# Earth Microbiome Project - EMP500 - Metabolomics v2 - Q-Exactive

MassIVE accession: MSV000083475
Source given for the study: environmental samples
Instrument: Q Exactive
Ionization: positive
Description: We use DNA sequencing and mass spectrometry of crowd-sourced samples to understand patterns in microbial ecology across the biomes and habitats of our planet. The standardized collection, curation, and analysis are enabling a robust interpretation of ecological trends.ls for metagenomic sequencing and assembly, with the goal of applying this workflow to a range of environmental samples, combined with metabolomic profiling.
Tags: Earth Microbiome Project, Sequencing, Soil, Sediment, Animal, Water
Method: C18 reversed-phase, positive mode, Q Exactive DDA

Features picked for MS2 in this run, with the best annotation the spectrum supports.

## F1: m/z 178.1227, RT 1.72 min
mz = 52.901; int = 6,
mz = 58.066; int = 21; ion = C3H8N+ (loss of C8H8O),
mz = 63.031; int = 7,
mz = 63.894; int = 6,
mz = 74.891; int = 6,
mz = 91.055; int = 16; ion = C7H7+ (loss of C4H9NO),
mz = 95.022; int = 6,
mz = 119.049; int = 50; ion = C8H7O+ (loss of C3H9N),
mz = 178.122; int = 100; ion = C11H16NO+ (precursor)
Interpretation: Ion formula C11H16NO+; adduct and structure open.
Structure candidates for C11H16NO [M]+, most likely first: (3-formylphenyl)methyl-trimethylazanium, C[N+](C)(C)Cc1cccc(C=O)c1 0.34; (2-formylphenyl)methyl-trimethylazanium, C[N+](C)(C)Cc1ccccc1C=O 0.27; trimethyl(phenacyl)azanium, C[N+](C)(C)CC(=O)c1ccccc1 0.16; (4-formylphenyl)methyl-trimethylazanium, C[N+](C)(C)Cc1ccc(C=O)cc1 0.04; something else 0.19

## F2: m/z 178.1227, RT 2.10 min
mz = 58.066; int = 23; ion = C3H8N+ (loss of C8H8O),
mz = 60.983; int = 5,
mz = 76.083; int = 5,
mz = 91.054; int = 21; ion = C7H7+ (loss of C4H9NO),
mz = 119.049; int = 55; ion = C8H7O+ (loss of C3H9N),
mz = 178.122; int = 100; ion = C11H16NO+ (precursor)
Interpretation: Ion formula C11H16NO+; adduct and structure open. Likely class: Benzene and substituted derivatives.
Structure candidates for C11H16NO [M]+, most likely first: (3-formylphenyl)methyl-trimethylazanium, C[N+](C)(C)Cc1cccc(C=O)c1 0.34; (2-formylphenyl)methyl-trimethylazanium, C[N+](C)(C)Cc1ccccc1C=O 0.27; trimethyl(phenacyl)azanium, C[N+](C)(C)CC(=O)c1ccccc1 0.16; (4-formylphenyl)methyl-trimethylazanium, C[N+](C)(C)Cc1ccc(C=O)cc1 0.04; something else 0.19

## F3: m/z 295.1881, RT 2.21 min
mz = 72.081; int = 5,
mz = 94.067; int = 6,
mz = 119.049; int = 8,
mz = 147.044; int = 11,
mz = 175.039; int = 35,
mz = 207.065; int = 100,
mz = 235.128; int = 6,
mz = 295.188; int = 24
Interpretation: Not annotated.

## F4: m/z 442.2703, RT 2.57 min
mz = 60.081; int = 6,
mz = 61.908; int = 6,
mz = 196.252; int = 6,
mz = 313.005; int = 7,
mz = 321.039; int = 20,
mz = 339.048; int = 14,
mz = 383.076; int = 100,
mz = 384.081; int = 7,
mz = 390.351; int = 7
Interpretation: Unknown.

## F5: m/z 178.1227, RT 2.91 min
mz = 52.027; int = 5,
mz = 58.066; int = 23; ion = C3H8N+ (loss of C8H8O),
mz = 63.980; int = 4,
mz = 86.060; int = 11; ion = C4H8NO+ (loss of C7H8),
mz = 88.021; int = 6,
mz = 91.054; int = 22; ion = C7H7+ (loss of C4H9NO),
mz = 119.049; int = 57; ion = C8H7O+ (loss of C3H9N),
mz = 142.034; int = 17,
mz = 146.032; int = 12,
mz = 155.042; int = 24,
mz = 164.047; int = 36,
mz = 173.052; int = 13,
mz = 178.122; int = 100; ion = C11H16NO+ (precursor)
Interpretation: Ion formula C11H16NO+; adduct and structure open.
Structure candidates for C11H16NO [M]+, most likely first: trimethyl(phenacyl)azanium, C[N+](C)(C)CC(=O)c1ccccc1 0.28; (2-formylphenyl)methyl-trimethylazanium, C[N+](C)(C)Cc1ccccc1C=O 0.21; [(E)-2-(4-hydroxyphenyl)ethenyl]-trimethylazanium, C[N+](C)(C)C=Cc1ccc(O)cc1 0.03; (3-formylphenyl)methyl-trimethylazanium, C[N+](C)(C)Cc1cccc(C=O)c1 0.03; something else 0.45

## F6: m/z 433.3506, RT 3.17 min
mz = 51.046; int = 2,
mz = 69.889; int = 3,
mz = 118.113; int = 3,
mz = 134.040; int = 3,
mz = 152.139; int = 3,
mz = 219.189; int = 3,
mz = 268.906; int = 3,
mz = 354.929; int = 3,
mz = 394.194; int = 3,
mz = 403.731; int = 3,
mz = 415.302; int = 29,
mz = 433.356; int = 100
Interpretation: Unassigned.

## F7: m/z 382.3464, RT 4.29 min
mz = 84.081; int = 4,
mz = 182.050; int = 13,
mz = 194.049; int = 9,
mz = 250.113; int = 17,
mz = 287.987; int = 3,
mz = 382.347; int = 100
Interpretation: Not annotated.

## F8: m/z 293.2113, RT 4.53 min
mz = 67.055; int = 19; ion = C5H7+,
mz = 81.070; int = 24; ion = C6H9+,
mz = 91.054; int = 12; ion = C7H7+,
mz = 93.070; int = 21; ion = C7H9+,
mz = 95.049; int = 17; ion = C6H7O+ (loss of C12H22O2),
mz = 95.086; int = 24; ion = C7H11+ (loss of C11H18O3),
mz = 105.070; int = 11; ion = C8H9+ (loss of C10H20O3),
mz = 107.085; int = 14; ion = C8H11+ (loss of C10H18O3),
mz = 109.101; int = 14; ion = C8H13+ (loss of C10H16O3),
mz = 121.101; int = 16,
mz = 123.080; int = 12; ion = C8H11O+ (loss of C10H18O2),
mz = 137.096; int = 23; ion = C9H13O+ (loss of C9H16O2),
mz = 149.096; int = 13; ion = C10H13O+ (loss of C8H16O2),
mz = 151.112; int = 28; ion = C10H15O+ (loss of C8H14O2),
mz = 163.112; int = 16; ion = C11H15O+ (loss of C7H14O2),
mz = 177.128; int = 12; ion = C12H17O+ (loss of C6H12O2),
mz = 275.201; int = 48; ion = C18H27O2+ (loss of H2O),
mz = 293.211; int = 100; ion = C18H29O3+ (precursor)
Interpretation: Ion formula C18H29O3+; adduct and structure open.

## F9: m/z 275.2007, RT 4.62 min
mz = 67.055; int = 11; ion = C5H7+,
mz = 69.070; int = 9; ion = C5H9+,
mz = 81.070; int = 11; ion = C6H9+ (loss of C12H18O2),
mz = 91.054; int = 9; ion = C7H7+ (loss of C11H20O2),
mz = 93.070; int = 9; ion = C7H9+ (loss of C11H18O2),
mz = 95.086; int = 15; ion = C7H11+ (loss of C11H16O2),
mz = 105.070; int = 17; ion = C8H9+ (loss of C10H18O2),
mz = 119.086; int = 16; ion = C9H11+ (loss of C9H16O2),
mz = 131.086; int = 13; ion = C10H11+ (loss of C8H16O2),
mz = 133.101; int = 17; ion = C10H13+ (loss of C8H14O2),
mz = 145.101; int = 14; ion = C11H13+ (loss of C7H14O2),
mz = 147.117; int = 19; ion = C11H15+ (loss of C7H12O2),
mz = 159.117; int = 16; ion = C12H15+ (loss of C6H12O2),
mz = 161.133; int = 10; ion = C12H17+ (loss of C6H10O2),
mz = 163.112; int = 11; ion = C11H15O+ (loss of C7H12O),
mz = 177.127; int = 12; ion = C12H17O+ (loss of C6H10O),
mz = 257.190; int = 15; ion = C18H25O+ (loss of H2O),
mz = 275.201; int = 100; ion = C18H27O2+ (precursor)
Interpretation: Ion formula C18H27O2+; adduct and structure open. Likely class: Fatty Acyls.

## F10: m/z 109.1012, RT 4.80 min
mz = 53.039; int = 3,
mz = 55.055; int = 8; ion = C4H7+ (loss of C4H6),
mz = 65.039; int = 2,
mz = 67.055; int = 100; ion = C5H7+ (loss of C3H6),
mz = 67.935; int = 5,
mz = 69.070; int = 4,
mz = 79.054; int = 6; ion = C6H7+ (loss of C2H6),
mz = 81.034; int = 6,
mz = 81.070; int = 30; ion = C6H9+ (loss of C2H4),
mz = 86.006; int = 3,
mz = 87.004; int = 12,
mz = 96.009; int = 2,
mz = 107.086; int = 3,
mz = 109.101; int = 91; ion = C8H13+ (precursor)
Interpretation: Ion formula C8H13+; adduct and structure open.

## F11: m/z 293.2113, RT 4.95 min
mz = 67.055; int = 20; ion = C5H7+,
mz = 79.054; int = 18; ion = C6H7+,
mz = 81.070; int = 19; ion = C6H9+,
mz = 93.070; int = 19; ion = C7H9+,
mz = 95.086; int = 31; ion = C7H11+ (loss of C11H18O3),
mz = 97.101; int = 15; ion = C7H13+ (loss of C11H16O3),
mz = 105.070; int = 17; ion = C8H9+ (loss of C10H20O3),
mz = 107.086; int = 29; ion = C8H11+ (loss of C10H18O3),
mz = 109.101; int = 15; ion = C8H13+ (loss of C10H16O3),
mz = 121.101; int = 15,
mz = 133.101; int = 16; ion = C10H13+ (loss of C8H16O3),
mz = 145.101; int = 14; ion = C11H13+ (loss of C7H16O3),
mz = 147.117; int = 15; ion = C11H15+ (loss of C7H14O3),
mz = 149.096; int = 51; ion = C10H13O+ (loss of C8H16O2),
mz = 151.112; int = 19; ion = C10H15O+ (loss of C8H14O2),
mz = 163.111; int = 16; ion = C11H15O+ (loss of C7H14O2),
mz = 275.201; int = 100; ion = C18H27O2+ (loss of H2O),
mz = 293.211; int = 83; ion = C18H29O3+ (precursor)
Interpretation: Ion formula C18H29O3+; adduct and structure open. Likely class: Fatty Acyls.

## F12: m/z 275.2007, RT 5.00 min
mz = 67.054; int = 8; ion = C5H7+,
mz = 79.054; int = 10; ion = C6H7+ (loss of C12H20O2),
mz = 81.070; int = 13; ion = C6H9+ (loss of C12H18O2),
mz = 91.054; int = 19; ion = C7H7+ (loss of C11H20O2),
mz = 93.070; int = 12; ion = C7H9+ (loss of C11H18O2),
mz = 95.086; int = 14; ion = C7H11+ (loss of C11H16O2),
mz = 105.070; int = 20; ion = C8H9+ (loss of C10H18O2),
mz = 107.085; int = 13; ion = C8H11+ (loss of C10H16O2),
mz = 109.101; int = 9; ion = C8H13+ (loss of C10H14O2),
mz = 119.086; int = 24; ion = C9H11+ (loss of C9H16O2),
mz = 121.101; int = 9,
mz = 131.086; int = 11; ion = C10H11+ (loss of C8H16O2),
mz = 133.101; int = 23; ion = C10H13+ (loss of C8H14O2),
mz = 145.101; int = 11; ion = C11H13+ (loss of C7H14O2),
mz = 147.117; int = 24; ion = C11H15+ (loss of C7H12O2),
mz = 159.117; int = 14; ion = C12H15+ (loss of C6H12O2),
mz = 173.132; int = 9; ion = C13H17+ (loss of C5H10O2),
mz = 275.201; int = 100; ion = C18H27O2+ (precursor)
Interpretation: Ion formula C18H27O2+; adduct and structure open. Likely class: Fatty Acyls.

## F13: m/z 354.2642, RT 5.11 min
mz = 62.060; int = 11; ion = C2H8NO+,
mz = 67.055; int = 6; ion = C5H7+,
mz = 71.086; int = 6; ion = C5H11+,
mz = 81.070; int = 7; ion = C6H9+,
mz = 85.029; int = 6; ion = C4H5O2+,
mz = 93.070; int = 7; ion = C7H9+,
mz = 95.086; int = 6; ion = C7H11+,
mz = 97.101; int = 6; ion = C7H13+,
mz = 99.080; int = 6; ion = C6H11O+,
mz = 107.085; int = 7; ion = C8H11+,
mz = 259.206; int = 8; ion = C18H27O+ (loss of C2H9NO3),
mz = 276.232; int = 24; ion = C18H30NO+ (loss of C2H6O3),
mz = 277.216; int = 17; ion = C18H29O2+ (loss of C2H7NO2),
mz = 292.226; int = 6; ion = C18H30NO2+ (loss of C2H6O2),
mz = 294.243; int = 100; ion = C18H32NO2+ (loss of C2H4O2),
mz = 318.242; int = 7; ion = C20H32NO2+ (loss of 2 H2O),
mz = 336.253; int = 29; ion = C20H34NO3+ (loss of H2O),
mz = 354.268; int = 27
Interpretation: Ion formula C20H36NO4+; adduct and structure open.

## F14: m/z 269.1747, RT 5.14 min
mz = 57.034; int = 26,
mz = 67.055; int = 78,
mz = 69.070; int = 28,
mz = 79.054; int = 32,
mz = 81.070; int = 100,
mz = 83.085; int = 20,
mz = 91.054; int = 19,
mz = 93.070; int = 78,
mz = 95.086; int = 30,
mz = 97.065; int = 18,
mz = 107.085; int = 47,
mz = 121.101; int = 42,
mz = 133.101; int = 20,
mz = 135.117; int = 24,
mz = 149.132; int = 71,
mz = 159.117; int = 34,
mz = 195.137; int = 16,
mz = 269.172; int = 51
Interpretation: No annotation.

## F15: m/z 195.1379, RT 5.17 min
mz = 67.055; int = 47; ion = C5H7+ (loss of C7H12O2),
mz = 69.070; int = 17; ion = C5H9+ (loss of C7H10O2),
mz = 79.054; int = 26; ion = C6H7+ (loss of C6H12O2),
mz = 81.034; int = 15; ion = C5H5O+ (loss of C7H14O),
mz = 81.070; int = 100; ion = C6H9+ (loss of C6H10O2),
mz = 91.054; int = 23; ion = C7H7+ (loss of C5H12O2),
mz = 93.070; int = 61; ion = C7H9+ (loss of C5H10O2),
mz = 95.085; int = 36; ion = C7H11+ (loss of C5H8O2),
mz = 97.065; int = 12; ion = C6H9O+ (loss of C6H10O),
mz = 107.086; int = 33; ion = C8H11+ (loss of C4H8O2),
mz = 121.101; int = 16,
mz = 133.101; int = 32; ion = C10H13+ (loss of C2H6O2),
mz = 135.117; int = 57; ion = C10H15+ (loss of C2H4O2),
mz = 136.047; int = 15,
mz = 149.133; int = 31; ion = C11H17+ (loss of CH2O2),
mz = 159.117; int = 28; ion = C12H15+ (loss of 2 H2O),
mz = 177.127; int = 25; ion = C12H17O+ (loss of H2O),
mz = 195.138; int = 43; ion = C12H19O2+ (precursor)
Interpretation: Ion formula C12H19O2+; adduct and structure open.

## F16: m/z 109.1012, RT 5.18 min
mz = 53.039; int = 1,
mz = 55.055; int = 6; ion = C4H7+ (loss of C4H6),
mz = 65.039; int = 2,
mz = 67.055; int = 100; ion = C5H7+ (loss of C3H6),
mz = 67.935; int = 2,
mz = 69.070; int = 3,
mz = 79.054; int = 5; ion = C6H7+ (loss of C2H6),
mz = 81.034; int = 3,
mz = 81.070; int = 26; ion = C6H9+ (loss of C2H4),
mz = 86.006; int = 2,
mz = 87.004; int = 6,
mz = 107.086; int = 4,
mz = 109.101; int = 83; ion = C8H13+ (precursor)
Interpretation: Ion formula C8H13+; adduct and structure open.

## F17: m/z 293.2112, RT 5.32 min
mz = 67.055; int = 27; ion = C5H7+,
mz = 69.070; int = 19; ion = C5H9+,
mz = 71.086; int = 19; ion = C5H11+,
mz = 81.070; int = 25; ion = C6H9+,
mz = 93.070; int = 24; ion = C7H9+,
mz = 95.049; int = 43; ion = C6H7O+ (loss of C12H22O2),
mz = 95.086; int = 37; ion = C7H11+ (loss of C11H18O3),
mz = 99.080; int = 18; ion = C6H11O+ (loss of C12H18O2),
mz = 107.049; int = 20; ion = C7H7O+ (loss of C11H22O2),
mz = 107.086; int = 17; ion = C8H11+ (loss of C10H18O3),
mz = 109.101; int = 17; ion = C8H13+ (loss of C10H16O3),
mz = 133.101; int = 21; ion = C10H13+ (loss of C8H16O3),
mz = 137.096; int = 40; ion = C9H13O+ (loss of C9H16O2),
mz = 151.112; int = 65; ion = C10H15O+ (loss of C8H14O2),
mz = 163.112; int = 44; ion = C11H15O+ (loss of C7H14O2),
mz = 177.127; int = 23; ion = C12H17O+ (loss of C6H12O2),
mz = 275.201; int = 39; ion = C18H27O2+ (loss of H2O),
mz = 293.211; int = 100; ion = C18H29O3+ (precursor)
Interpretation: Ion formula C18H29O3+; adduct and structure open.

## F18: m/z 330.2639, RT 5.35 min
mz = 55.055; int = 14; ion = C4H7+,
mz = 67.055; int = 13; ion = C5H7+,
mz = 71.086; int = 25; ion = C5H11+,
mz = 79.054; int = 10; ion = C6H7+,
mz = 81.070; int = 14; ion = C6H9+,
mz = 83.086; int = 21; ion = C6H11+,
mz = 93.070; int = 12; ion = C7H9+,
mz = 95.085; int = 10; ion = C7H11+,
mz = 97.101; int = 68; ion = C7H13+,
mz = 99.080; int = 34; ion = C6H11O+,
mz = 107.086; int = 23; ion = C8H11+,
mz = 118.050; int = 17,
mz = 125.096; int = 87; ion = C8H13O+,
mz = 151.112; int = 16; ion = C10H15O+ (loss of C8H21NO3),
mz = 161.132; int = 13; ion = C12H17+ (loss of C6H19NO4),
mz = 171.101; int = 14; ion = C9H15O3+ (loss of C9H21NO),
mz = 189.112; int = 100; ion = C9H17O4+ (loss of C9H19N),
mz = 277.216; int = 60; ion = C18H29O2+ (loss of 2 H2O + NH3)
Interpretation: Ion formula C18H36NO4+; adduct and structure open. Likely class: Fatty Acyls.

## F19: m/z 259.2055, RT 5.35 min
mz = 71.086; int = 27; ion = C5H11+ (loss of C13H16O),
mz = 95.086; int = 20; ion = C7H11+ (loss of C11H16O),
mz = 99.080; int = 24; ion = C6H11O+ (loss of C12H16),
mz = 105.070; int = 34; ion = C8H9+ (loss of C10H18O),
mz = 131.085; int = 18; ion = C10H11+ (loss of C8H16O),
mz = 133.101; int = 19; ion = C10H13+ (loss of C8H14O),
mz = 143.085; int = 28; ion = C11H11+ (loss of C7H16O),
mz = 145.101; int = 62; ion = C11H13+ (loss of C7H14O),
mz = 147.117; int = 28; ion = C11H15+ (loss of C7H12O),
mz = 157.101; int = 20; ion = C12H13+ (loss of C6H14O),
mz = 161.133; int = 38; ion = C12H17+ (loss of C6H10O),
mz = 171.117; int = 26; ion = C13H15+ (loss of C5H12O),
mz = 173.132; int = 25; ion = C13H17+ (loss of C5H10O),
mz = 175.148; int = 19; ion = C13H19+ (loss of C5H8O),
mz = 185.132; int = 25; ion = C14H17+ (loss of C4H10O),
mz = 225.132; int = 27,
mz = 241.195; int = 49; ion = C18H25+ (loss of H2O),
mz = 259.206; int = 100; ion = C18H27O+ (precursor)
Interpretation: Ion formula C18H27O+; adduct and structure open. Likely class: Fatty Acyls.

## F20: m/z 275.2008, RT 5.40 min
mz = 67.054; int = 9; ion = C5H7+,
mz = 81.070; int = 16; ion = C6H9+ (loss of C12H18O2),
mz = 91.054; int = 14; ion = C7H7+ (loss of C11H20O2),
mz = 93.070; int = 11; ion = C7H9+ (loss of C11H18O2),
mz = 95.086; int = 13; ion = C7H11+ (loss of C11H16O2),
mz = 105.070; int = 24; ion = C8H9+ (loss of C10H18O2),
mz = 107.085; int = 9; ion = C8H11+ (loss of C10H16O2),
mz = 119.086; int = 25; ion = C9H11+ (loss of C9H16O2),
mz = 121.101; int = 9,
mz = 131.085; int = 11; ion = C10H11+ (loss of C8H16O2),
mz = 133.101; int = 25; ion = C10H13+ (loss of C8H14O2),
mz = 145.101; int = 12; ion = C11H13+ (loss of C7H14O2),
mz = 147.117; int = 29; ion = C11H15+ (loss of C7H12O2),
mz = 159.117; int = 14; ion = C12H15+ (loss of C6H12O2),
mz = 161.132; int = 11; ion = C12H17+ (loss of C6H10O2),
mz = 173.132; int = 10; ion = C13H17+ (loss of C5H10O2),
mz = 257.190; int = 13; ion = C18H25O+ (loss of H2O),
mz = 275.201; int = 100; ion = C18H27O2+ (precursor)
Interpretation: Ion formula C18H27O2+; adduct and structure open. Likely class: Fatty Acyls.

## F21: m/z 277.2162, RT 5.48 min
mz = 67.055; int = 23; ion = C5H7+,
mz = 69.070; int = 13; ion = C5H9+,
mz = 79.054; int = 24; ion = C6H7+ (loss of C12H22O2),
mz = 81.070; int = 27; ion = C6H9+ (loss of C12H20O2),
mz = 93.070; int = 48; ion = C7H9+ (loss of C11H20O2),
mz = 95.085; int = 20; ion = C7H11+ (loss of C11H18O2),
mz = 105.070; int = 13; ion = C8H9+ (loss of C10H20O2),
mz = 107.085; int = 32; ion = C8H11+ (loss of C10H18O2),
mz = 109.101; int = 13; ion = C8H13+ (loss of C10H16O2),
mz = 119.085; int = 11; ion = C9H11+ (loss of C9H18O2),
mz = 121.101; int = 23,
mz = 133.101; int = 14; ion = C10H13+ (loss of C8H16O2),
mz = 135.117; int = 27; ion = C10H15+ (loss of C8H14O2),
mz = 147.117; int = 14; ion = C11H15+ (loss of C7H14O2),
mz = 149.132; int = 17; ion = C11H17+ (loss of C7H12O2),
mz = 161.132; int = 11; ion = C12H17+ (loss of C6H12O2),
mz = 259.205; int = 12; ion = C18H27O+ (loss of H2O),
mz = 277.216; int = 100; ion = C18H29O2+ (precursor)
Interpretation: Ion formula C18H29O2+; adduct and structure open.

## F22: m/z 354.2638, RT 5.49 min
mz = 60.045; int = 6; ion = C2H6NO+,
mz = 67.055; int = 6; ion = C5H7+,
mz = 71.086; int = 6; ion = C5H11+,
mz = 81.070; int = 7; ion = C6H9+,
mz = 93.070; int = 7; ion = C7H9+,
mz = 97.101; int = 5; ion = C7H13+,
mz = 99.080; int = 5; ion = C6H11O+,
mz = 100.112; int = 29; ion = C6H14N+,
mz = 107.086; int = 6; ion = C8H11+,
mz = 142.122; int = 9; ion = C8H16NO+,
mz = 154.123; int = 8; ion = C9H16NO+,
mz = 172.133; int = 5; ion = C9H18NO2+ (loss of C11H18O2),
mz = 259.205; int = 10; ion = C18H27O+ (loss of C2H9NO3),
mz = 276.232; int = 24; ion = C18H30NO+ (loss of C2H6O3),
mz = 277.216; int = 22; ion = C18H29O2+ (loss of C2H7NO2),
mz = 294.243; int = 100; ion = C18H32NO2+ (loss of C2H4O2),
mz = 336.253; int = 11; ion = C20H34NO3+ (loss of H2O),
mz = 354.267; int = 40; ion = C20H36NO4+ (precursor)
Interpretation: Ion formula C20H36NO4+; adduct and structure open.

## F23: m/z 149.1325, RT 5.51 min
mz = 55.055; int = 3; ion = C4H7+ (loss of C7H10),
mz = 65.039; int = 1,
mz = 67.055; int = 17; ion = C5H7+ (loss of C6H10),
mz = 69.070; int = 8; ion = C5H9+ (loss of C6H8),
mz = 79.054; int = 17; ion = C6H7+ (loss of C5H10),
mz = 81.070; int = 45; ion = C6H9+ (loss of C5H8),
mz = 83.086; int = 4; ion = C6H11+ (loss of C5H6),
mz = 91.054; int = 3; ion = C7H7+ (loss of C4H10),
mz = 93.070; int = 48; ion = C7H9+ (loss of C4H8),
mz = 95.049; int = 1,
mz = 95.085; int = 7; ion = C7H11+ (loss of C4H6),
mz = 105.070; int = 2,
mz = 107.049; int = 1,
mz = 107.085; int = 42; ion = C8H11+ (loss of C3H6),
mz = 121.029; int = 2,
mz = 121.101; int = 18,
mz = 147.117; int = 1,
mz = 149.132; int = 100; ion = C11H17+ (precursor)
Interpretation: Ion formula C11H17+; adduct and structure open.

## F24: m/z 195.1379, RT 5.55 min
mz = 67.055; int = 59; ion = C5H7+ (loss of C7H12O2),
mz = 79.054; int = 42; ion = C6H7+ (loss of C6H12O2),
mz = 81.034; int = 26; ion = C5H5O+ (loss of C7H14O),
mz = 81.070; int = 100; ion = C6H9+ (loss of C6H10O2),
mz = 83.049; int = 28; ion = C5H7O+ (loss of C7H12O),
mz = 91.054; int = 25; ion = C7H7+ (loss of C5H12O2),
mz = 93.070; int = 78; ion = C7H9+ (loss of C5H10O2),
mz = 95.086; int = 52; ion = C7H11+ (loss of C5H8O2),
mz = 97.065; int = 22; ion = C6H9O+ (loss of C6H10O),
mz = 107.086; int = 31; ion = C8H11+ (loss of C4H8O2),
mz = 117.070; int = 20; ion = C9H9+ (loss of C3H10O2),
mz = 131.085; int = 23; ion = C10H11+ (loss of C2H8O2),
mz = 133.101; int = 28; ion = C10H13+ (loss of C2H6O2),
mz = 135.117; int = 51; ion = C10H15+ (loss of C2H4O2),
mz = 149.132; int = 29; ion = C11H17+ (loss of CH2O2),
mz = 159.117; int = 35; ion = C12H15+ (loss of 2 H2O),
mz = 177.127; int = 27; ion = C12H17O+ (loss of H2O),
mz = 195.138; int = 51; ion = C12H19O2+ (precursor)
Interpretation: Ion formula C12H19O2+; adduct and structure open.

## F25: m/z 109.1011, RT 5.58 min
mz = 55.055; int = 7; ion = C4H7+ (loss of C4H6),
mz = 65.039; int = 2,
mz = 67.055; int = 100; ion = C5H7+ (loss of C3H6),
mz = 67.935; int = 1,
mz = 69.070; int = 4; ion = C5H9+ (loss of C3H4),
mz = 79.054; int = 4; ion = C6H7+ (loss of C2H6),
mz = 81.034; int = 1,
mz = 81.070; int = 28; ion = C6H9+ (loss of C2H4),
mz = 86.006; int = 2,
mz = 87.004; int = 6,
mz = 107.085; int = 4,
mz = 109.101; int = 89; ion = C8H13+ (precursor)
Interpretation: Ion formula C8H13+; adduct and structure open.

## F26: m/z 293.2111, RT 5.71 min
mz = 67.055; int = 6; ion = C5H7+,
mz = 69.070; int = 5; ion = C5H9+,
mz = 71.086; int = 4; ion = C5H11+,
mz = 79.054; int = 5; ion = C6H7+,
mz = 81.070; int = 8; ion = C6H9+,
mz = 93.070; int = 5; ion = C7H9+,
mz = 95.049; int = 6; ion = C6H7O+ (loss of C12H22O2),
mz = 95.086; int = 8; ion = C7H11+ (loss of C11H18O3),
mz = 107.086; int = 5; ion = C8H11+ (loss of C10H18O3),
mz = 109.101; int = 5; ion = C8H13+ (loss of C10H16O3),
mz = 121.101; int = 4,
mz = 133.101; int = 4; ion = C10H13+ (loss of C8H16O3),
mz = 137.096; int = 15; ion = C9H13O+ (loss of C9H16O2),
mz = 145.101; int = 4; ion = C11H13+ (loss of C7H16O3),
mz = 149.096; int = 4; ion = C10H13O+ (loss of C8H16O2),
mz = 151.112; int = 13; ion = C10H15O+ (loss of C8H14O2),
mz = 275.201; int = 12; ion = C18H27O2+ (loss of H2O),
mz = 293.211; int = 100; ion = C18H29O3+ (precursor)
Interpretation: Ion formula C18H29O3+; adduct and structure open.

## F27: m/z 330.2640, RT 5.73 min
mz = 67.055; int = 32; ion = C5H7+,
mz = 69.070; int = 13; ion = C5H9+,
mz = 81.070; int = 29; ion = C6H9+,
mz = 83.086; int = 18; ion = C6H11+,
mz = 93.070; int = 16; ion = C7H9+,
mz = 95.085; int = 21; ion = C7H11+,
mz = 97.101; int = 21; ion = C7H13+,
mz = 100.112; int = 100,
mz = 109.101; int = 45; ion = C8H13+,
mz = 119.086; int = 15; ion = C9H11+,
mz = 123.117; int = 17; ion = C9H15+,
mz = 125.096; int = 19; ion = C8H13O+,
mz = 147.116; int = 11; ion = C11H15+ (loss of C7H21NO4),
mz = 154.123; int = 40; ion = C9H16NO+ (loss of C9H20O3),
mz = 155.107; int = 20; ion = C9H15O2+ (loss of C9H21NO2),
mz = 172.133; int = 65; ion = C9H18NO2+ (loss of C9H18O2),
mz = 173.117; int = 41; ion = C9H17O3+ (loss of C9H19NO),
mz = 277.216; int = 18; ion = C18H29O2+ (loss of 2 H2O + NH3)
Interpretation: Ion formula C18H36NO4+; adduct and structure open.

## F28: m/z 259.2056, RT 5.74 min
mz = 81.070; int = 13; ion = C6H9+ (loss of C12H18O),
mz = 105.070; int = 35; ion = C8H9+ (loss of C10H18O),
mz = 117.070; int = 13; ion = C9H9+ (loss of C9H18O),
mz = 119.085; int = 17; ion = C9H11+ (loss of C9H16O),
mz = 131.085; int = 16; ion = C10H11+ (loss of C8H16O),
mz = 133.101; int = 17; ion = C10H13+ (loss of C8H14O),
mz = 143.085; int = 19; ion = C11H11+ (loss of C7H16O),
mz = 145.101; int = 17; ion = C11H13+ (loss of C7H14O),
mz = 147.117; int = 30; ion = C11H15+ (loss of C7H12O),
mz = 159.117; int = 18; ion = C12H15+ (loss of C6H12O),
mz = 161.132; int = 38; ion = C12H17+ (loss of C6H10O),
mz = 171.117; int = 16; ion = C13H15+ (loss of C5H12O),
mz = 173.132; int = 23; ion = C13H17+ (loss of C5H10O),
mz = 175.148; int = 16; ion = C13H19+ (loss of C5H8O),
mz = 185.132; int = 20; ion = C14H17+ (loss of C4H10O),
mz = 199.148; int = 14; ion = C15H19+ (loss of C3H8O),
mz = 241.195; int = 37; ion = C18H25+ (loss of H2O),
mz = 259.206; int = 100; ion = C18H27O+ (precursor)
Interpretation: Ion formula C18H27O+; adduct and structure open. Likely class: Fatty Acyls.

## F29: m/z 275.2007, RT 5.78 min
mz = 81.070; int = 21; ion = C6H9+ (loss of C12H18O2),
mz = 93.070; int = 18; ion = C7H9+ (loss of C11H18O2),
mz = 95.086; int = 24; ion = C7H11+ (loss of C11H16O2),
mz = 105.070; int = 17; ion = C8H9+ (loss of C10H18O2),
mz = 107.085; int = 21; ion = C8H11+ (loss of C10H16O2),
mz = 109.101; int = 15; ion = C8H13+ (loss of C10H14O2),
mz = 119.086; int = 19; ion = C9H11+ (loss of C9H16O2),
mz = 121.101; int = 19,
mz = 133.101; int = 29; ion = C10H13+ (loss of C8H14O2),
mz = 135.117; int = 21; ion = C10H15+ (loss of C8H12O2),
mz = 145.101; int = 10; ion = C11H13+ (loss of C7H14O2),
mz = 147.117; int = 28; ion = C11H15+ (loss of C7H12O2),
mz = 159.117; int = 11; ion = C12H15+ (loss of C6H12O2),
mz = 161.132; int = 29; ion = C12H17+ (loss of C6H10O2),
mz = 215.179; int = 15; ion = C16H23+ (loss of C2H4O2),
mz = 239.179; int = 14; ion = C18H23+ (loss of 2 H2O),
mz = 257.190; int = 20; ion = C18H25O+ (loss of H2O),
mz = 275.201; int = 100; ion = C18H27O2+ (precursor)
Interpretation: Ion formula C18H27O2+; adduct and structure open. Likely class: Fatty Acyls.
